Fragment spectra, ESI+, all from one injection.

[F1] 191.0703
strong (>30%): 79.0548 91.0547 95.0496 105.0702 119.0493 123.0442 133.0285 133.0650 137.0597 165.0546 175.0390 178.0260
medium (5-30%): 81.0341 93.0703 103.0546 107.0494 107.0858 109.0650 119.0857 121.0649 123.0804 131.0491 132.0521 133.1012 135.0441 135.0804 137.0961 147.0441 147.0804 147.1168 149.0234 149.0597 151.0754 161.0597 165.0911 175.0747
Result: Composition C11H11O3+; not identified further. Observed at 9.0 min.

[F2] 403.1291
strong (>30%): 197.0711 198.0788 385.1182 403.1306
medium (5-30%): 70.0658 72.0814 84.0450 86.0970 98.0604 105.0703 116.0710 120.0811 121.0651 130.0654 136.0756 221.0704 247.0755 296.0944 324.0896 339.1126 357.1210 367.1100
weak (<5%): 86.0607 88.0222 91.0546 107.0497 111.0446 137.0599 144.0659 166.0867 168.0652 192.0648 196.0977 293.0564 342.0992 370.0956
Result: Likely formula C23H18N2O5 ([M+H]+, ion C23H19N2O5+). Observed at 9.0 min.
Ranked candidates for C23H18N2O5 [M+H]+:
  Saphenamycin, Cc1cccc(O)c1C(=O)OC(C)c1cccc2nc3c(C(=O)O)cccc3nc12: 49%
  Cn1cc(C2=C(c3coc4cc(CO)ccc34)C(=O)NC2=O)c2cccc(CO)c21: 3%
  something else: 48%

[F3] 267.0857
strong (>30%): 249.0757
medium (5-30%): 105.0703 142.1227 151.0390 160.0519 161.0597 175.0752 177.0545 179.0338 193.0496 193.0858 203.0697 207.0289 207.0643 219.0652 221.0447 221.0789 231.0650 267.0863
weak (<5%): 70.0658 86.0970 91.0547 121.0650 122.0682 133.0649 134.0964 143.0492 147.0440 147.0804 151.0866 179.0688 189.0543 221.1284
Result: Likely formula C13H14O6 ([M+H]+, ion C13H15O6+). Observed at 9.0 min.
Ranked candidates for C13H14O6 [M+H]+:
  Botryosphaerin A, COc1cc2cc(CC(C)O)oc(=O)c2c(O)c1O: 9%
  COc1cc(O)c2c(=O)oc(CC(C)O)cc2c1O (in silico): 8%
  something else: 83%

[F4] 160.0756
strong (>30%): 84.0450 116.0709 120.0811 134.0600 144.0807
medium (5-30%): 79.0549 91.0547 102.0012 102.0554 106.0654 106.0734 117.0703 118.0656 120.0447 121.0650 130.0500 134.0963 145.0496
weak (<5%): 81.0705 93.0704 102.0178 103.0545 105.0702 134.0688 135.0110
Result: Composition C10H10NO+; not identified further. Observed at 9.0 min.

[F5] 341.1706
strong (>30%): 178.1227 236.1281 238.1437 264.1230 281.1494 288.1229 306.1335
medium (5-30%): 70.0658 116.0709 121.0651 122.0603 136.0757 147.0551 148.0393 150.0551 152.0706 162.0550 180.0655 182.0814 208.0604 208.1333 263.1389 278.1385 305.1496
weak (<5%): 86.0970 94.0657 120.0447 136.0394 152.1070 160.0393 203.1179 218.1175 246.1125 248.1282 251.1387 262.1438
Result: Tentative composition C16H25N2O6+. Observed at 9.0 min.

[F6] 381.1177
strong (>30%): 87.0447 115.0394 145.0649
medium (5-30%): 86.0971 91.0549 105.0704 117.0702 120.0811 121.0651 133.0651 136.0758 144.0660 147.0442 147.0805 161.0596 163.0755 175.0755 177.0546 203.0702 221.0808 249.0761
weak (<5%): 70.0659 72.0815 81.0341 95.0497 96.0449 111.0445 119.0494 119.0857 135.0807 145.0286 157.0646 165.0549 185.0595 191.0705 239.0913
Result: Level 4: C18H21O9+. Observed at 9.1 min.

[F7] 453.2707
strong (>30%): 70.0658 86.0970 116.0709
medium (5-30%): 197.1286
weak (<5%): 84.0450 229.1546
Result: Composition C22H37N4O6+; not identified further. Observed at 9.1 min.

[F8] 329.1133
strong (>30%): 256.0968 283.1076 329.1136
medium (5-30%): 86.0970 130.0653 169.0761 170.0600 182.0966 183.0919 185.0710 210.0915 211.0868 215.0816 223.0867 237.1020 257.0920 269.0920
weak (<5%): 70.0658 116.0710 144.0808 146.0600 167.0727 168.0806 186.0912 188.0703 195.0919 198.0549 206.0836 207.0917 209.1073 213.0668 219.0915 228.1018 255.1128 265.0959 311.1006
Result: Likely formula C17H16N2O5 ([M+H]+, ion C17H17N2O5+). Observed at 9.1 min.

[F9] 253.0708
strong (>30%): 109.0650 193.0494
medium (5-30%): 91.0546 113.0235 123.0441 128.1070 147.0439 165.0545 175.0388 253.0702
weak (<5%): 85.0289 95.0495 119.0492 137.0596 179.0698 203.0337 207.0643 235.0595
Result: Likely formula C12H12O6 ([M+H]+, ion C12H13O6+). Observed at 9.1 min.

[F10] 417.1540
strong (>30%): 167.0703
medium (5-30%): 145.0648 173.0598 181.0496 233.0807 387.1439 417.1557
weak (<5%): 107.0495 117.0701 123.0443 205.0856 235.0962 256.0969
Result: Composition C22H25O8+; not identified further. Likely class: Furanoid lignans. Observed at 9.1 min.
Ranked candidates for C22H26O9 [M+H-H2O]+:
  Ciwujiatone, COc1cc(C(=O)C2COC(c3cc(OC)c(O)c(OC)c3)C2CO)cc(OC)c1O: 34%
  something else: 66%

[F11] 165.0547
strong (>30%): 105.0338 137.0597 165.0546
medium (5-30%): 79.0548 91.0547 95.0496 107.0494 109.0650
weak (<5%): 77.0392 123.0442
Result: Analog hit: 2,6-Dimethoxy-4-methylphenol | COc1cc(C)cc(OC)c1O | [M+H]+ | delta -4.0313 | -H4. (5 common, 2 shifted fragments) Formula C9H8O3, [M+H]+. Suggests four fewer hydrogens (two more double bonds or rings). The formula is firmer than the structure. May be an in-source fragment of F9. Observed at 9.1 min.

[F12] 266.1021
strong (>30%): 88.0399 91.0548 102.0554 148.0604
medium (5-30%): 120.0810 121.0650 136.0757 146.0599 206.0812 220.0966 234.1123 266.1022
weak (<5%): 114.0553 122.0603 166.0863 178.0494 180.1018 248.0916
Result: Likely formula C13H15NO5 ([M+H]+, ion C13H16NO5+). Likely class: Carboxylic acids and derivatives. Observed at 9.1 min.

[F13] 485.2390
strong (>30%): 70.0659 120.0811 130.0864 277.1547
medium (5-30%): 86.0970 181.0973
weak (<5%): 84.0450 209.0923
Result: Likely formula C25H32N4O6 ([M+H]+, ion C25H33N4O6+). Observed at 9.1 min.
Ranked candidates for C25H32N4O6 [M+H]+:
  COC(=O)C1CCCN1C(=O)C(Cc1ccccc1)NC(=O)C1CCCN1C(=O)C1CCC(=O)N1 (in silico): 18%
  something else: 82%

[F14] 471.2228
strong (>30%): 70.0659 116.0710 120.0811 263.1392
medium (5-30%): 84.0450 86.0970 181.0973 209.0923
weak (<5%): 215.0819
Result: Likely formula C24H30N4O6 ([M+H]+, ion C24H31N4O6+). Likely class: Polypeptides. Observed at 9.1 min.
Ranked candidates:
  O=C1CCC(C(=O)N2CCCC2C(=O)NC(Cc2ccccc2)C(=O)N2CCCC2C(=O)O)N1 as [M+H]+ (in silico): 7%
  O=C1CCC(C(=O)N2CCCC2C(=O)N2CCCC2C(=O)NC(Cc2ccccc2)C(=O)O)N1 as [M+H]+ (in silico): 5%
  NC(CCC(=O)O)C(=O)N1CCCC1C(=O)NC(Cc1ccccc1)C(=O)N1CCCC1C(=O)O as [M+H-H2O]+ (in silico): 3%
  something else: 85%

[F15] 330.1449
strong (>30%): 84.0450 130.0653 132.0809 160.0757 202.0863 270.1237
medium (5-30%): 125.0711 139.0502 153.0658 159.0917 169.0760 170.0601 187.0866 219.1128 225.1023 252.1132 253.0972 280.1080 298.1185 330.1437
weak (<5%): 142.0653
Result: Likely formula C17H19N3O4 ([M+H]+, ion C17H20N3O4+). Likely class: Carboxylic acids and derivatives. Observed at 9.1 min.

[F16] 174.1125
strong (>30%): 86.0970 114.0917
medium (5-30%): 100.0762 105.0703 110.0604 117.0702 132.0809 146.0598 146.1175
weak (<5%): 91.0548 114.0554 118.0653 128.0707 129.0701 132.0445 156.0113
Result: Likely formula C8H15NO3 ([M+H]+, ion C8H16NO3+). Likely class: Carboxylic acids and derivatives. Observed at 9.1 min.
Ranked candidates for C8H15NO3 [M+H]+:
  N-Acetyl-allo-isoleucine, CCC(C)C(NC(C)=O)C(=O)O: 11%
  N-acetyl-l-leucine, CC(=O)NC(CC(C)C)C(=O)O: 8%
  N-acetyl-d-norleucine, CCCCC(NC(C)=O)C(=O)O: 4%
  something else: 77%

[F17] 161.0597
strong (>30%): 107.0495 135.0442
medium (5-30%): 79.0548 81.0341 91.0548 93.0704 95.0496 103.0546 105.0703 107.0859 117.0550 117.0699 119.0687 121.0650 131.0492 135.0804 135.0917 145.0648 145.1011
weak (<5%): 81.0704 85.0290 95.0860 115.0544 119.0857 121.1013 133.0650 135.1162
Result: Composition C10H9O2+; not identified further. Observed at 9.2 min.

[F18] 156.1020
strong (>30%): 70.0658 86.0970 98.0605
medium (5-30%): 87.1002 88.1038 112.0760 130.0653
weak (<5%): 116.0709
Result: Composition C8H14NO2+; not identified further. Observed at 9.2 min.

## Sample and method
Organism listed for the study: Streptomyces
Mass spectrometer: Q Exactive
Study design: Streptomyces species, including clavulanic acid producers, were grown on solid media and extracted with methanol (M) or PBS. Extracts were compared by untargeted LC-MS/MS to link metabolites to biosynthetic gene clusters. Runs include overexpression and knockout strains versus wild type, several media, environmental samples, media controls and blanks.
Genotype: wild type
Extract: methanol
Study: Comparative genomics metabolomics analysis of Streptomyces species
